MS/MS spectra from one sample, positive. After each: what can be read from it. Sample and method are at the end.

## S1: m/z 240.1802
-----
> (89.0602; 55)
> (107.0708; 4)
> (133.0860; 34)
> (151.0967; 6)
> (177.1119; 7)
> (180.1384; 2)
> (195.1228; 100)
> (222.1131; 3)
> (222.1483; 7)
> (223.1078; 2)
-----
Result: C10H26NO5+; most likely C10H22O5 as [M+NH4]+. No structure assigned. Confidence 0.94. RT 109 s.
Peak formulas, by exact mass: 89.0602: C4H9O2+; 107.0708: C4H11O3+; 151.0967: C6H15O4+; 177.1119: C8H17O4+; 195.1228: C8H19O5+
Candidates for C10H22O5 [M+NH4]+, with the chance of each: 43% 3,6,9,12-Tetraoxatetradecan-1-ol, CCOCCOCCOCCOCCO; 57% not listed

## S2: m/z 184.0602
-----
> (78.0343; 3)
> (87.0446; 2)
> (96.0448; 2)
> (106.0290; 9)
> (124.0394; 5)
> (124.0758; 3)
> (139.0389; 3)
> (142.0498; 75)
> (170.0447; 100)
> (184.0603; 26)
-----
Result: Ion formula C8H10NO4+; adduct and structure open. Class: Pyridines and derivatives. Confidence 1.00. RT 116 s.
Peak formulas, by exact mass: 106.0290: C6H4NO+; 124.0394: C6H6NO2+; 142.0498: C6H8NO3+; 170.0447: C7H8NO4+; 184.0603: precursor

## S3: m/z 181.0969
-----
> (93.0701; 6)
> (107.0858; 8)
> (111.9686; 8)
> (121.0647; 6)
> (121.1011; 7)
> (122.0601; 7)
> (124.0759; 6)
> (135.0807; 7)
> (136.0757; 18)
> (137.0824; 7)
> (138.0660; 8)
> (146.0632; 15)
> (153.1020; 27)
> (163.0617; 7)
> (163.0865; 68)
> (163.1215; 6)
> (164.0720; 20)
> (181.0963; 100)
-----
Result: Ion formula C9H13N2O2+; adduct and structure open. Confidence 1.00. RT 119 s.
Peak formulas, by exact mass: 93.0701: C7H9+; 107.0858: C8H11+; 121.0647: C8H9O+; 122.0601: C7H8NO+; 124.0759: C7H10NO+; 136.0757: C8H10NO+; 153.1020: C8H13N2O+; 163.0865: C9H11N2O+; 181.0963: precursor

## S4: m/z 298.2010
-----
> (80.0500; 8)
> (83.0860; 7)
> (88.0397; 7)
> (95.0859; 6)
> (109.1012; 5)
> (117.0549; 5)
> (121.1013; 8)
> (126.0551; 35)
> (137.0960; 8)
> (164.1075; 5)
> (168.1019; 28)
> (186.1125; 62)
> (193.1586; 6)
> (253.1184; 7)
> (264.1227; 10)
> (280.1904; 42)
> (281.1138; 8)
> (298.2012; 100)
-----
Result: Ion formula C16H28NO4+; adduct and structure open. Confidence 1.00. RT 121 s.
Peak formulas, by exact mass: 80.0500: C5H6N+; 83.0860: C6H11+; 88.0397: C3H6NO2+; 95.0859: C7H11+; 109.1012: C8H13+; 117.0549: C5H9O3+; 121.1013: C9H13+; 126.0551: C6H8NO2+; 137.0960: C9H13O+; 164.1075: C10H14NO+; 168.1019: C9H14NO2+; 186.1125: C9H16NO3+; 193.1586: C13H21O+; 280.1904: C16H26NO3+; 298.2012: precursor

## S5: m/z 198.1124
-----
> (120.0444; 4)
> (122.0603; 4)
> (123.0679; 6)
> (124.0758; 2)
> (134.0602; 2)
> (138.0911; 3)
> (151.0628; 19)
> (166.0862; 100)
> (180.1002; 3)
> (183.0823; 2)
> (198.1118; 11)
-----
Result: Ion formula C10H16NO3+; adduct and structure open. Confidence 1.00. RT 123 s.
Peak formulas, by exact mass: 120.0444: C7H6NO+; 122.0603: C7H8NO+; 151.0628: C8H9NO2+•; 166.0862: C9H12NO2+; 198.1118: precursor

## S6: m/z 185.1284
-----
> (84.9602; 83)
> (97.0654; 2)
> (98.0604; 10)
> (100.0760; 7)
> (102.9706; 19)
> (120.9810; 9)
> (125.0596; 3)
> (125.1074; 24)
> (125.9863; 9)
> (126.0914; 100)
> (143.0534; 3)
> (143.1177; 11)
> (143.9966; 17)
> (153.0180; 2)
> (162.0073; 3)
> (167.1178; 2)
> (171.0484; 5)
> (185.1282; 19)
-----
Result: C9H17N2O2+; most likely C9H16N2O2 as [M+H]+. No structure assigned. Confidence 0.92. RT 125 s.
Peak formulas, by exact mass: 98.0604: C5H8NO+; 100.0760: C5H10NO+; 125.1074: C7H13N2+; 126.0914: C7H12NO+; 143.1177: C7H15N2O+; 185.1282: precursor
Candidates for C9H16N2O2 [M+H]+, with the chance of each: 49% N-[3-(2-oxopyrrolidin-1-yl)propyl]acetamide, CC(=O)NCCCN1CCCC1=O; 51% not listed

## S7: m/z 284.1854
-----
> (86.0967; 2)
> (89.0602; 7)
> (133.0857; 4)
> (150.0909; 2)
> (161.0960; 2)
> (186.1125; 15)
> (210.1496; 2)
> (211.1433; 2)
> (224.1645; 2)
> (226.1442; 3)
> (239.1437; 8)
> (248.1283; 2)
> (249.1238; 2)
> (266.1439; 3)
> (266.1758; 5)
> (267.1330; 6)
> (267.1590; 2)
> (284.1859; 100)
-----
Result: Ion formula C15H26NO4+; adduct and structure open. Confidence 0.98. RT 125 s.
Peak formulas, by exact mass: 86.0967: C5H12N+; 150.0909: C9H12NO+; 186.1125: C9H16NO3+; 210.1496: C12H20NO2+; 224.1645: C13H22NO2+; 226.1442: C12H20NO3+; 266.1758: C15H24NO3+; 267.1590: C15H23O4+; 284.1859: precursor

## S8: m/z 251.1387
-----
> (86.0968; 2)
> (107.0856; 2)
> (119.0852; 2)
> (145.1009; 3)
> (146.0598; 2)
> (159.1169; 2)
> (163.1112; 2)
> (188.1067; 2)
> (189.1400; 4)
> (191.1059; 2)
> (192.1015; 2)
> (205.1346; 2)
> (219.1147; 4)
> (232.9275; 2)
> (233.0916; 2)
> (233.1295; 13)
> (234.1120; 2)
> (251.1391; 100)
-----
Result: Ion formula C13H19N2O3+; adduct and structure open. Confidence 0.98. RT 126 s.
Peak formulas, by exact mass: 86.0968: C5H12N+; 107.0856: C8H11+; 119.0852: C9H11+; 145.1009: C11H13+; 146.0598: C9H8NO+; 159.1169: C12H15+; 163.1112: C11H15O+; 188.1067: C12H14NO+; 189.1400: C12H17N2+; 192.1015: C11H14NO2+; 205.1346: C12H17N2O+; 233.1295: C13H17N2O2+; 251.1391: precursor

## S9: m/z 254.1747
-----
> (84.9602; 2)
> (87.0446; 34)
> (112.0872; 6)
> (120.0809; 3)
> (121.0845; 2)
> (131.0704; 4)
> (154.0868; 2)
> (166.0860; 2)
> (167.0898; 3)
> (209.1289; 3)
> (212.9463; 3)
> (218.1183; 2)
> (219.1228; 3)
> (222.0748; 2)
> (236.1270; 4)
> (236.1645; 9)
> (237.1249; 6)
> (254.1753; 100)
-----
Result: Ion formula C14H24NO3+; adduct and structure open. Confidence 0.98. RT 134 s.
Peak formulas, by exact mass: 87.0446: C4H7O2+; 120.0809: C8H10N+; 131.0704: C6H11O3+; 154.0868: C8H12NO2+; 166.0860: C9H12NO2+; 236.1645: C14H22NO2+; 254.1753: precursor

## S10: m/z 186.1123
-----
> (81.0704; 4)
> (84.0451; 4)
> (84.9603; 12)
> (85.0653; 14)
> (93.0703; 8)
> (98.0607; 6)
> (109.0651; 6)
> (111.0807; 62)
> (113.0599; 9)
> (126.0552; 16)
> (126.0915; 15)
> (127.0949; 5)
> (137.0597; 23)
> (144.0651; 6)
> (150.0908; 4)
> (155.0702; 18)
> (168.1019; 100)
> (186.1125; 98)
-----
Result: Ion formula C9H16NO3+; adduct and structure open. Confidence 1.00. RT 135 s.
Peak formulas, by exact mass: 84.0451: C4H6NO+; 85.0653: C5H9O+; 93.0703: C7H9+; 98.0607: C5H8NO+; 109.0651: C7H9O+; 111.0807: C7H11O+; 113.0599: C6H9O2+; 126.0552: C6H8NO2+; 126.0915: C7H12NO+; 137.0597: C8H9O2+; 144.0651: C6H10NO3+; 155.0702: C8H11O3+; 168.1019: C9H14NO2+; 186.1125: precursor

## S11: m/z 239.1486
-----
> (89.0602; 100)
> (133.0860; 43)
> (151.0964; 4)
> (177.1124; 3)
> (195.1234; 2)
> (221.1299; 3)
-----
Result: Ion formula C10H23O6+; adduct and structure open. Class: Organooxygen compounds. May be an in-source fragment. Confidence 1.00. RT 135 s.
Peak formulas, by exact mass: 89.0602: C4H9O2+; 133.0860: C6H13O3+

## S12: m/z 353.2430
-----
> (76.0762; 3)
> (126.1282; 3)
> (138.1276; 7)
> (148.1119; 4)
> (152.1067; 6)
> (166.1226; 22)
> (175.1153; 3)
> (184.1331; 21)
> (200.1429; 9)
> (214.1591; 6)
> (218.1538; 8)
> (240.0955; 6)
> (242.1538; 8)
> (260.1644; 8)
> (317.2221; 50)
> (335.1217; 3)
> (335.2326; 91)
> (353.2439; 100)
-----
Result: C19H33N2O4+; most likely C19H32N2O4 as [M+H]+. No structure assigned. Confidence 0.85. RT 136 s.
Peak formulas, by exact mass: 138.1276: C9H16N+; 148.1119: C10H14N+; 152.1067: C9H14NO+; 166.1226: C10H16NO+; 184.1331: C10H18NO2+; 218.1538: C14H20NO+; 242.1538: C16H20NO+; 260.1644: C16H22NO2+; 317.2221: C19H29N2O2+; 335.2326: C19H31N2O3+; 353.2439: precursor

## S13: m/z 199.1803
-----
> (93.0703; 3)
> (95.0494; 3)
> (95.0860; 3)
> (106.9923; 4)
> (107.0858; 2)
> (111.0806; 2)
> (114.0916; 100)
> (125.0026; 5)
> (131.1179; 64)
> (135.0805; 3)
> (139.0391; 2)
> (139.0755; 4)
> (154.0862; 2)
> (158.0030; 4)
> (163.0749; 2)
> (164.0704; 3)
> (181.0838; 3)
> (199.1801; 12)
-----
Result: C11H23N2O+; most likely C11H22N2O as [M+H]+. No structure assigned. Confidence 0.94. RT 137 s.
Peak formulas, by exact mass: 114.0916: C6H12NO+; 131.1179: C6H15N2O+; 199.1801: precursor
Candidates for C11H22N2O [M+H]+, with the chance of each: 16% CC(=O)NCCCCNC1CCCC1; 84% not listed

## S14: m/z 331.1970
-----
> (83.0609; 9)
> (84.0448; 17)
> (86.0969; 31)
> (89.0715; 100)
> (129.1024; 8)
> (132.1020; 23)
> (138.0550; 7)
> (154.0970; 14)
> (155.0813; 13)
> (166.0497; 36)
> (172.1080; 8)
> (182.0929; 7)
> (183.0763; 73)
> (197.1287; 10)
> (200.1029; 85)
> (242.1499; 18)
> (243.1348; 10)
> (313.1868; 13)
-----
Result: C14H27N4O5+; most likely C14H26N4O5 as [M+H]+. No structure assigned. Confidence 0.98. RT 141 s.
Peak formulas, by exact mass: 83.0609: C4H7N2+; 84.0448: C4H6NO+; 86.0969: C5H12N+; 89.0715: C3H9N2O+; 129.1024: C6H13N2O+; 132.1020: C6H14NO2+; 138.0550: C7H8NO2+; 154.0970: C7H12N3O+; 155.0813: C7H11N2O2+; 166.0497: C8H8NO3+; 172.1080: C7H14N3O2+; 182.0929: C8H12N3O2+; 183.0763: C8H11N2O3+; 197.1287: C10H17N2O2+; 200.1029: C8H14N3O3+; 242.1499: C11H20N3O3+; 243.1348: C11H19N2O4+; 313.1868: C14H25N4O4+

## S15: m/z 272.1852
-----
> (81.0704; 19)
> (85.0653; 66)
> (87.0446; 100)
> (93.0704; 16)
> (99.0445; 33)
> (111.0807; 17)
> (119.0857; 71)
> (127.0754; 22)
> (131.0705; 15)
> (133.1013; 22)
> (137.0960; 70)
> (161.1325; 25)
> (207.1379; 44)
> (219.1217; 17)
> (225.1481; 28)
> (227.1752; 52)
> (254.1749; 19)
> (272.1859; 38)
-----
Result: Best ion formula, uncertain: C14H26NO4+. Confidence 0.82. RT 142 s.
Peak formulas, by exact mass: 81.0704: C6H9+; 85.0653: C5H9O+; 87.0446: C4H7O2+; 93.0704: C7H9+; 99.0445: C5H7O2+; 111.0807: C7H11O+; 119.0857: C9H11+; 127.0754: C7H11O2+; 131.0705: C6H11O3+; 133.1013: C10H13+; 137.0960: C9H13O+; 161.1325: C12H17+; 207.1379: C13H19O2+; 225.1481: C13H21O3+; 254.1749: C14H24NO3+; 272.1859: precursor

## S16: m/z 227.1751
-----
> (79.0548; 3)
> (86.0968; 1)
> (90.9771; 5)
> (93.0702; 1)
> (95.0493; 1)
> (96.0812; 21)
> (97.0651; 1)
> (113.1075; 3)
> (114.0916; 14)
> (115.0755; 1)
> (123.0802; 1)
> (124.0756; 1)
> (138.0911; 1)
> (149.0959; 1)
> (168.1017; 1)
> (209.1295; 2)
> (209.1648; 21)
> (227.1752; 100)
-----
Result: Ion formula C12H23N2O2+; adduct and structure open. Confidence 1.00. RT 143 s.
Peak formulas, by exact mass: 79.0548: C6H7+; 86.0968: C5H12N+; 93.0702: C7H9+; 95.0493: C6H7O+; 96.0812: C6H10N+; 97.0651: C6H9O+; 113.1075: C6H13N2+; 114.0916: C6H12NO+; 115.0755: C6H11O2+; 123.0802: C8H11O+; 124.0756: C7H10NO+; 138.0911: C8H12NO+; 149.0959: C10H13O+; 168.1017: C9H14NO2+; 209.1648: C12H21N2O+; 227.1752: precursor

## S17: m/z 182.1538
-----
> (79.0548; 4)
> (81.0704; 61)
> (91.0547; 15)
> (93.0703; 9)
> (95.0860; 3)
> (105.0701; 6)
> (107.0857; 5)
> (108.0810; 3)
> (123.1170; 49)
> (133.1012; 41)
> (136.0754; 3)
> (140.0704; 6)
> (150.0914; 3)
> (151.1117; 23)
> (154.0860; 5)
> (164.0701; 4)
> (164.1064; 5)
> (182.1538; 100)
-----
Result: Ion formula C11H20NO+; adduct and structure open. Confidence 1.00. RT 144 s.
Peak formulas, by exact mass: 79.0548: C6H7+; 81.0704: C6H9+; 91.0547: C7H7+; 93.0703: C7H9+; 95.0860: C7H11+; 105.0701: C8H9+; 107.0857: C8H11+; 108.0810: C7H10N+; 123.1170: C9H15+; 133.1012: C10H13+; 151.1117: C10H15O+; 182.1538: precursor

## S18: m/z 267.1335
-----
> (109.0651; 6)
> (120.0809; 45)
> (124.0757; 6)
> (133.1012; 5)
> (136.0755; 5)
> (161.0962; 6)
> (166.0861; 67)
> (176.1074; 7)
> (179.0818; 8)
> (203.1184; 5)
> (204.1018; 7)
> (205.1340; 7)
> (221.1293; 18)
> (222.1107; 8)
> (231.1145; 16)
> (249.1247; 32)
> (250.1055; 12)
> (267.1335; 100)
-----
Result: C13H19N2O4+; most likely C13H18N2O4 as [M+H]+. No structure assigned. Confidence 0.95. RT 148 s.
Peak formulas, by exact mass: 109.0651: C7H9O+; 120.0809: C8H10N+; 124.0757: C7H10NO+; 133.1012: C10H13+; 136.0755: C8H10NO+; 161.0962: C11H13O+; 166.0861: C9H12NO2+; 176.1074: C11H14NO+; 179.0818: C9H11N2O2+; 203.1184: C12H15N2O+; 204.1018: C12H14NO2+; 205.1340: C12H17N2O+; 221.1293: C12H17N2O2+; 249.1247: C13H17N2O3+; 267.1335: precursor

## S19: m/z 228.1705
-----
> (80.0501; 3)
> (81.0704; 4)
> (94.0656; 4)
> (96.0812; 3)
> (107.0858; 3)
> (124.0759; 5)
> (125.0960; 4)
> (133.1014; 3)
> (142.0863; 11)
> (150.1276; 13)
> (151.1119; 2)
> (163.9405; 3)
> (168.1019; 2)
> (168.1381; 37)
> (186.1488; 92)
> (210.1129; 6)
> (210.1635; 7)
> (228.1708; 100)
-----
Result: Best ion formula, uncertain: C11H22N3O2+. Confidence 0.80. RT 157 s.
Peak formulas, by exact mass: 94.0656: C6H8N+; 124.0759: C7H10NO+; 142.0863: C7H12NO2+; 150.1276: C10H16N+; 168.1381: C10H18NO+; 186.1488: C10H20NO2+; 228.1708: precursor

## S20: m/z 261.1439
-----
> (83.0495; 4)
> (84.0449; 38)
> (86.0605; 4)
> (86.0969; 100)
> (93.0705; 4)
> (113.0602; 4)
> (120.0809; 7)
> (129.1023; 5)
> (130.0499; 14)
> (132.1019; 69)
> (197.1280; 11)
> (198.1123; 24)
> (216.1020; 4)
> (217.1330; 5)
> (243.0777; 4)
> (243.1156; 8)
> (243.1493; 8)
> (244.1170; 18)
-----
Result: C11H21N2O5+; most likely C11H20N2O5 as [M+H]+. No structure assigned. Confidence 0.95. RT 159 s.
Peak formulas, by exact mass: 84.0449: C4H6NO+; 86.0969: C5H12N+; 113.0602: C6H9O2+; 120.0809: C8H10N+; 129.1023: C6H13N2O+; 130.0499: C5H8NO3+; 132.1019: C6H14NO2+; 197.1280: C10H17N2O2+; 198.1123: C10H16NO3+
Candidates for C11H20N2O5 [M+H]+, with the chance of each: 30% gamma-Glutamylleucine, CC(C)CC(NC(=O)CCC(N)C(=O)O)C(=O)O; 11% gamma-Glu-Ile, CCC(C)C(NC(=O)CCC(N)C(=O)O)C(=O)O; 59% not listed

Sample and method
Source given for the study: environmental samples
Instrument: Q Exactive
Preparation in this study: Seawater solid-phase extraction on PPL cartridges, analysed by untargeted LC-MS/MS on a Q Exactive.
Extract: PPL solid-phase extraction
Material: coastal sea water DOM
Study: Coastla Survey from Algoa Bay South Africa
